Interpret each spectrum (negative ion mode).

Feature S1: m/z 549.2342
>25% at m/z 169.014 [C7H5O5-], 549.234 [precursor].
<25% at m/z 59.014 [C2H3O2-], 61.988, 71.014 [C3H3O2-], 83.014 [C4H3O2-], 85.029 [C4H5O2-], 89.024 [C3H5O3-], 95.014 [C5H3O2-], 101.024 [C4H5O3-], 107.014, 111.009 [C5H3O3-], 113.025 [C5H5O3-], 123.009, 124.017, 125.024 [C6H5O3-], 127.004 [C5H3O4-], 136.988, 139.004, 140.012 [C6H4O4-•], 151.004, 163.061 [C6H11O5-], 168.006 [C7H4O5-•], 177.040 [C6H9O6-], 181.124 [C11H17O2-], 211.025 [C9H7O6-], 271.046 [C11H11O8-], 387.182 [C22H27O6-].
Assignment: The ion is C28H37O11-. CE 27.5.

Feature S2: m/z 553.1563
>25% at m/z 61.988, 149.996, 151.004, 445.098 [C18H21O13-].
<25% at m/z 59.014, 71.014, 81.035, 89.024, 93.035, 95.014 [C5H3O2-], 97.029, 107.014, 108.022, 109.030, 121.030, 123.009, 123.045, 124.017, 125.025 [C6H5O3-], 137.024 [C7H5O3-], 141.019, 163.004, 165.019 [C8H5O4-], 168.006 [C7H4O5-•], 169.014 [C7H5O5-], 179.035, 193.014 [C9H5O5-], 446.102.
Assignment: The ion is C25H29O14-. CE 27.5.

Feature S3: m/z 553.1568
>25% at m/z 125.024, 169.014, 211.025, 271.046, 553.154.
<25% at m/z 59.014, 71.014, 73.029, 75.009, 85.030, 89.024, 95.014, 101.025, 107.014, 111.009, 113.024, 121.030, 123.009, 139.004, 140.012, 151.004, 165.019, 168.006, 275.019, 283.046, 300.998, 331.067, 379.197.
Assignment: Not annotated. CE 27.5.

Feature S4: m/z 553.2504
>25% at m/z 199.134 [C11H19O3-].
<25% at m/z 57.034 [C3H5O-], 59.014 [C2H3O2-], 69.996, 71.014 [C3H3O2-], 73.029, 85.029, 88.988, 89.024 [C3H5O3-], 101.024 [C4H5O3-], 109.030, 113.025, 123.009, 123.045, 124.017, 125.024 [C6H5O3-], 131.035 [C5H7O4-], 149.046 [C5H9O5-], 153.128, 168.006, 169.014 [C7H5O5-], 191.055, 200.138, 211.025, 271.047, 293.088 [C11H17O9-], 405.129, 493.228.
Assignment: The ion is C24H41O14-. CE 27.5.

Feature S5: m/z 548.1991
>25% at m/z 169.014 [C7H5O5-], 211.025 [C9H7O6-], 271.046 [C11H11O8-], 485.203.
<25% at m/z 59.014 [C2H3O2-], 61.988, 71.014 [C3H3O2-], 88.004, 88.988, 89.025 [C3H5O3-], 95.014, 101.025, 107.014, 111.009, 113.025, 123.009, 125.024 [C6H5O3-], 135.045, 139.004, 140.012, 151.004, 168.007, 170.018, 179.036, 241.035, 272.049, 331.068, 486.207.
Assignment: Precursor ion composition C23H34NO14-; no structure assigned. CE 27.5.

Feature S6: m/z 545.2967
>25% at m/z 197.118 [C11H17O3-], 253.093 [C9H17O8-], 291.197 [C18H27O3-], 309.207 [C18H29O4-].
<25% at m/z 58.006, 59.014 [C2H3O2-], 69.034, 71.014 [C3H3O2-], 85.029, 89.024 [C3H5O3-], 101.024 [C4H5O3-], 111.082 [C7H11O-], 113.024 [C5H5O3-], 119.035, 125.025 [C6H5O3-], 161.046 [C6H9O5-], 169.014 [C7H5O5-], 169.124 [C10H17O2-], 198.121, 199.134 [C11H19O3-], 211.134 [C12H19O3-], 263.201 [C17H27O2-], 273.185, 292.198, 310.210, 393.046, 469.052, 469.554.
Assignment: The ion is C27H45O11-. CE 27.5.

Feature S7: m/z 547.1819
>25% at m/z 59.014 [C2H3O2-], 71.014 [C3H3O2-], 89.024 [C3H5O3-], 101.024 [C4H5O3-], 125.024 [C6H5O3-], 131.035 [C5H7O4-], 149.046 [C5H9O5-], 160.017, 169.014 [C7H5O5-], 175.040 [C10H7O3-], 191.056 [C7H11O6-], 209.082 [C11H13O4-], 211.025 [C9H7O6-], 271.046 [C11H11O8-], 337.093 [C16H17O8-], 371.134 [C17H23O9-], 547.183 [precursor].
<25% at m/z 61.988, 73.030 [C3H5O2-], 85.030 [C4H5O2-], 113.024 [C5H5O3-], 119.035 [C4H7O4-], 123.082 [C8H11O-], 134.037 [C8H6O2-•], 179.057 [C6H11O6-], 191.072 [C11H11O3-], 193.050 [C10H9O4-], 484.191.
Assignment: The ion is C27H31O12-. CE 27.5.

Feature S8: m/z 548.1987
>25% at m/z 61.988, 125.024 [C6H5O3-], 169.014 [C7H5O5-], 211.025 [C9H7O6-], 271.046 [C11H11O8-], 485.203.
<25% at m/z 59.014 [C2H3O2-], 71.014 [C3H3O2-], 85.030, 89.024, 101.024, 107.014, 111.009, 113.024, 123.009, 136.988, 139.004, 140.012, 143.033, 143.046, 151.004, 168.007, 170.018, 212.028, 272.050, 331.066, 439.112, 486.204.
Assignment: Formula only (level 4): ion C23H34NO14-; adduct uncertain. CE 27.5.

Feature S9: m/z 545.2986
>25% at m/z 169.014 [C7H5O5-], 197.118 [C11H17O3-], 253.093 [C9H17O8-], 291.197 [C18H27O3-], 309.207 [C18H29O4-].
<25% at m/z 59.014 [C2H3O2-], 61.988, 71.014 [C3H3O2-], 73.030, 89.024 [C3H5O3-], 101.025 [C4H5O3-], 107.014, 111.082 [C7H11O-], 113.025 [C5H5O3-], 119.035, 123.009, 125.025 [C6H5O3-], 161.046 [C6H9O5-], 169.123 [C10H17O2-], 179.056, 198.122, 199.134 [C11H19O3-], 211.134 [C12H19O3-], 263.202 [C17H27O2-], 310.210, 393.046, 469.052, 469.554.
Assignment: The ion is C27H45O11-. CE 27.5.

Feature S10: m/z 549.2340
>25% at m/z 169.014 [C7H5O5-], 211.025 [C9H7O6-], 271.046 [C11H11O8-], 549.234 [precursor].
<25% at m/z 59.014 [C2H3O2-], 61.988, 67.019 [C4H3O-], 71.014 [C3H3O2-], 73.029 [C3H5O2-], 79.019 [C5H3O-], 83.014 [C4H3O2-], 85.029 [C4H5O2-], 89.025 [C3H5O3-], 95.014 [C5H3O2-], 101.025 [C4H5O3-], 107.014, 111.009 [C5H3O3-], 113.024 [C5H5O3-], 123.009, 124.016, 125.025 [C6H5O3-], 131.035 [C5H7O4-], 136.988, 139.004, 140.012 [C6H4O4-•], 151.004, 168.006 [C7H4O5-•], 357.228.
Assignment: The ion is C28H37O11-. CE 27.5.

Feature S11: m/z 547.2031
>25% at m/z 88.988 [C2HO4-].
<25% at m/z 59.014 [C2H3O2-], 60.993 [CHO3-], 61.988, 71.014 [C3H3O2-], 73.029, 83.014, 85.029, 89.025 [C3H5O3-], 95.014, 101.024 [C4H5O3-], 107.014, 113.024, 119.035, 123.009, 125.025 [C6H5O3-], 131.035, 149.045, 151.003, 158.165, 169.014 [C7H5O5-], 191.056, 227.035 [C13H7O4-], 255.030, 284.032, 285.040, 415.233, 484.193.
Assignment: The ion is C24H35O14-. CE 27.5.

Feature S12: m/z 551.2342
>25% at m/z 59.014 [C2H3O2-], 71.014 [C3H3O2-], 165.128 [C11H17O-], 183.139 [C11H19O2-], 227.129 [C12H19O4-], 329.160 [C16H25O7-], 389.182 [C18H29O9-], 551.233 [precursor].
<25% at m/z 61.988, 73.029 [C3H5O2-], 85.029 [C4H5O2-], 89.024 [C3H5O3-], 101.024 [C4H5O3-], 108.022, 113.024 [C5H5O3-], 119.050 [C8H7O-], 125.025 [C6H5O3-], 137.025 [C7H5O3-], 139.003, 169.014 [C7H5O5-], 197.155 [C12H21O2-], 203.129 [C10H19O4-], 209.118 [C12H17O3-], 225.149, 269.139, 299.150 [C15H23O6-], 365.181 [C16H29O9-], 379.196.
Assignment: The ion is C24H39O14-. CE 27.5.

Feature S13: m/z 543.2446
>25% at m/z 59.014 [C2H3O2-], 71.014 [C3H3O2-], 89.024 [C3H5O3-], 101.024 [C4H5O3-], 131.035 [C5H7O4-], 149.045 [C5H9O5-], 191.056 [C7H11O6-].
<25% at m/z 58.006, 61.988, 72.993 [C2HO3-], 73.029 [C3H5O2-], 83.014, 85.030 [C4H5O2-], 99.009, 113.025 [C5H5O3-], 119.035 [C4H7O4-], 123.009, 125.024 [C6H5O3-], 153.020, 161.045, 169.014 [C7H5O5-], 179.056, 183.030 [C8H7O5-], 221.066, 251.077, 311.099, 359.078, 543.248 [precursor].
Assignment: The ion is C26H39O12-. CE 27.5.

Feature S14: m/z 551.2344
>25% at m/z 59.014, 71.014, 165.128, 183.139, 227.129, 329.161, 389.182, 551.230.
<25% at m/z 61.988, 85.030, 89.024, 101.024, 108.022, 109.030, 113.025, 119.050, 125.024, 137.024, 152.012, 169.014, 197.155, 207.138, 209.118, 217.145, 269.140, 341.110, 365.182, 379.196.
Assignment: Unknown. CE 27.5.

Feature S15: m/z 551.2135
>25% at m/z 123.009, 125.024 [C6H5O3-], 169.014 [C7H5O5-], 551.213 [precursor].
<25% at m/z 59.014 [C2H3O2-], 61.988, 67.019 [C4H3O-], 71.014 [C3H3O2-], 73.029 [C3H5O2-], 79.019 [C5H3O-], 85.029 [C4H5O2-], 89.024 [C3H5O3-], 95.014 [C5H3O2-], 101.024 [C4H5O3-], 107.014, 113.025 [C5H5O3-], 124.016, 137.025 [C7H5O3-], 139.004, 140.011, 141.019 [C6H5O4-], 151.004, 153.019 [C7H5O4-], 168.006, 170.017, 211.025 [C9H7O6-], 261.149, 313.056 [C13H13O9-].
Assignment: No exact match. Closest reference: Eucalmaidin B, CC(C)(O)C1CC=C(C(=O)OCC2OC(Oc3c(O)cc(C(=O)O)cc3O)C(O)C(O)C2O)CC1 ([M-H]- 497.1664), shifted by +54.0470 (+C4H6). So [M-H]- of C27H36O12. The formula is firmer than the structure. CE 27.5.

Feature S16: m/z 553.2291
>25% at m/z 108.022 [C6H4O2-•], 109.030 [C6H5O2-], 152.012 [C7H4O4-•], 153.019 [C7H5O4-], 553.229 [precursor].
<25% at m/z 59.014 [C2H3O2-], 61.988, 71.014 [C3H3O2-], 73.029 [C3H5O2-], 81.035, 85.030 [C4H5O2-], 93.035, 95.014 [C5H3O2-], 101.024, 113.025, 123.009, 123.045 [C7H7O2-], 125.024 [C6H5O3-], 135.009, 137.024, 153.055, 169.014 [C7H5O5-], 315.073 [C13H15O9-], 339.072 [C15H15O9-], 357.083 [C15H17O10-], 391.248, 445.098, 535.219 [C27H35O11- loss of H2O].
Assignment: The ion is C27H37O12-. CE 27.5.

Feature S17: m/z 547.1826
>25% at m/z 160.017, 165.092 [C10H13O2-], 175.040 [C10H7O3-], 209.082 [C11H13O4-], 337.093 [C16H17O8-], 371.135 [C17H23O9-], 547.189 [precursor].
<25% at m/z 59.014 [C2H3O2-], 61.988, 71.014 [C3H3O2-], 89.025 [C3H5O3-], 101.025 [C4H5O3-], 108.022 [C6H4O2-•], 125.025 [C6H5O3-], 132.022, 133.030 [C8H5O2-], 134.037 [C8H6O2-•], 161.025 [C9H5O3-], 164.084, 169.014 [C7H5O5-], 179.107 [C11H15O2-], 191.071 [C11H11O3-], 193.051 [C10H9O4-], 227.035 [C13H7O4-], 255.030, 284.033 [C15H8O6-•], 285.040, 484.190.
Assignment: The ion is C27H31O12-. CE 27.5.

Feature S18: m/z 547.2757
>25% at m/z 59.014 [C2H3O2-], 71.014 [C3H3O2-], 89.024 [C3H5O3-], 101.024 [C4H5O3-], 113.024 [C5H5O3-], 131.035 [C5H7O4-], 415.233 [C21H35O8-].
<25% at m/z 72.993 [C2HO3-], 73.029 [C3H5O2-], 83.014 [C4H3O2-], 85.030 [C4H5O2-], 95.014 [C5H3O2-], 99.009 [C4H3O3-], 119.035 [C4H7O4-], 125.024 [C6H5O3-], 143.035 [C6H7O4-], 149.046 [C5H9O5-], 160.041, 161.024 [C9H5O3-], 161.045 [C6H9O5-], 169.014 [C7H5O5-], 179.056 [C6H11O6-], 191.056 [C7H11O6-], 255.029, 284.032, 416.236, 484.191, 547.279 [precursor].
Assignment: The ion is C26H43O12-. CE 27.5.

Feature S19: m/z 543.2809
>25% at m/z 253.093 [C9H17O8-], 289.181 [C18H25O3-], 307.191 [C18H27O4-].
<25% at m/z 57.034, 59.014 [C2H3O2-], 71.014 [C3H3O2-], 85.029, 89.024 [C3H5O3-], 97.066 [C6H9O-], 101.024 [C4H5O3-], 113.025 [C5H5O3-], 119.035, 123.045, 125.097 [C8H13O-], 137.097, 161.045 [C6H9O5-], 163.113 [C11H15O-], 185.118 [C10H17O3-], 191.144 [C13H19O-], 207.103, 209.118 [C12H17O3-], 237.113 [C13H17O4-], 245.191 [C17H25O-], 263.202 [C17H27O2-], 271.170, 290.184, 308.194, 543.280 [precursor].
Assignment: The ion is C27H43O11-. CE 27.5.

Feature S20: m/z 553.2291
>25% at m/z 108.022 [C6H4O2-•], 109.030 [C6H5O2-], 152.012 [C7H4O4-•], 153.019 [C7H5O4-], 553.229 [precursor].
<25% at m/z 59.014 [C2H3O2-], 61.988, 71.014 [C3H3O2-], 73.029 [C3H5O2-], 81.035, 85.030 [C4H5O2-], 93.035, 95.014 [C5H3O2-], 101.024, 113.025, 123.009, 123.045 [C7H7O2-], 125.024 [C6H5O3-], 135.009, 137.024, 153.055, 169.014 [C7H5O5-], 315.073 [C13H15O9-], 339.072 [C15H15O9-], 357.083 [C15H17O10-], 391.248, 445.098, 535.219 [C27H35O11- loss of H2O].
Assignment: The ion is C27H37O12-. CE 27.5.

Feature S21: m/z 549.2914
>25% at m/z 59.014 [C2H3O2-], 71.014 [C3H3O2-], 101.024 [C4H5O3-], 125.024 [C6H5O3-], 131.035 [C5H7O4-], 169.014 [C7H5O5-], 211.025 [C9H7O6-], 271.046 [C11H11O8-], 357.228 [C19H33O6-].
<25% at m/z 61.988, 73.029 [C3H5O2-], 78.959, 83.014 [C4H3O2-], 85.029 [C4H5O2-], 89.024 [C3H5O3-], 96.960, 96.970, 99.009 [C4H3O3-], 107.014, 113.025 [C5H5O3-], 123.009, 139.003, 140.012, 151.003, 161.045 [C6H9O5-], 168.007, 358.231, 489.273.
Assignment: The ion is C26H45O12-. CE 27.5.

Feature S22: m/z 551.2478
>25% at m/z 551.251 [precursor].
<25% at m/z 59.014 [C2H3O2-], 61.988, 71.014 [C3H3O2-], 79.019 [C5H3O-], 85.029 [C4H5O2-], 89.025 [C3H5O3-], 95.014 [C5H3O2-], 101.025 [C4H5O3-], 107.014, 111.009 [C5H3O3-], 113.024 [C5H5O3-], 123.009, 125.024 [C6H5O3-], 136.988, 137.024 [C7H5O3-], 139.004, 140.012 [C6H4O4-•], 141.019 [C6H5O4-], 151.004, 168.006 [C7H4O5-•], 169.014 [C7H5O5-], 170.018, 177.041 [C6H9O6-], 211.025 [C9H7O6-], 257.212 [C15H29O3-], 271.047 [C11H11O8-], 389.237.
Assignment: The ion is C28H39O11-. CE 27.5.

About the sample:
Study organism: Toxicodendron succedaneum
Mass spectrometer: Q Exactive
Project: Reference metabolome of Toxicodendron succedaneum, several tissues, redundant spectra removed
